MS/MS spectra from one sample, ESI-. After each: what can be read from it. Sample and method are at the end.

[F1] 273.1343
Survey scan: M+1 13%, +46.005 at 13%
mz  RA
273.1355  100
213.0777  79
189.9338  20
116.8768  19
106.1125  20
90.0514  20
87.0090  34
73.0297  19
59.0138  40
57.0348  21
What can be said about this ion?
Ion formula C13H21O6-; adduct and structure open. Elutes at 1195 s. Energy setting: 30.
Peak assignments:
273.1355 precursor
213.0777 C10H13O5-
87.0090 C3H3O3-
73.0297 C3H5O2-
59.0138 C2H3O2-
57.0348 C3H5O-

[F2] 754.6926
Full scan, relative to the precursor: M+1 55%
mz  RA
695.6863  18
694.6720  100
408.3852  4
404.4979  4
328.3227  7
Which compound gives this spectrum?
Likely formula C44H89NO4 ([M+CH3COO]-, ion C46H92NO6-). Class: Sphingolipids. Elutes at 1194 s. Energy setting: 30.
Peak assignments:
694.6720 C44H88NO4-
328.3227 C20H42NO2-

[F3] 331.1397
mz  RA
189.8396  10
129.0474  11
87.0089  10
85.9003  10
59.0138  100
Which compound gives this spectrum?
Ion formula C15H23O8-; adduct and structure open. Elutes at 1195 s. Energy setting: 30.
Peak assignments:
87.0089 C3H3O3-
59.0138 C2H3O2-

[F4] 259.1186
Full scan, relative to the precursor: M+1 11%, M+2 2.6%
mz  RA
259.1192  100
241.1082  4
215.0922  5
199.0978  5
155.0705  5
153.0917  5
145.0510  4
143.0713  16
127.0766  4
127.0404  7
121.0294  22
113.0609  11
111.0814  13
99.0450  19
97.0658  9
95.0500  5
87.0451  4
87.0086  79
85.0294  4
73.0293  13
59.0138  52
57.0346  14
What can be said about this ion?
Ion formula C12H19O6-; adduct and structure open. Elutes at 1195 s. Energy setting: 30.
Peak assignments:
259.1192 precursor
241.1082 C12H17O5-
215.0922 C10H15O5-
199.0978 C10H15O4-
155.0705 C8H11O3-
153.0917 C9H13O2-
145.0510 C6H9O4-
143.0713 C7H11O3-
127.0766 C7H11O2-
127.0404 C6H7O3-
121.0294 C7H5O2-
113.0609 C6H9O2-
111.0814 C7H11O-
99.0450 C5H7O2-
97.0658 C6H9O-
95.0500 C6H7O-
87.0451 C4H7O2-
87.0086 C3H3O3-
85.0294 C4H5O2-
73.0293 C3H5O2-
59.0138 C2H3O2-
57.0346 C3H5O-

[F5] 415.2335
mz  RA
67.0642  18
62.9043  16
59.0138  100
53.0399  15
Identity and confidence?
Ion formula C21H35O8-; adduct and structure open. Elutes at 1194 s. Energy setting: 30.
Peak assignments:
59.0138 C2H3O2-
53.0399 C4H5-

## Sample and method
Organism or sample type: Caenorhabditis elegans
Mass spectrometer: Thermo Orbitrap ID-X Tribrid
Sample metadata: material: whole worms (day 1 adults); time: day 1 adult; method: negative mode lipidomics, C18; genotype: wild type; medium: NGM plates with OP50, 51 mM NaCl; sample source: C.Elegans tissue
Title: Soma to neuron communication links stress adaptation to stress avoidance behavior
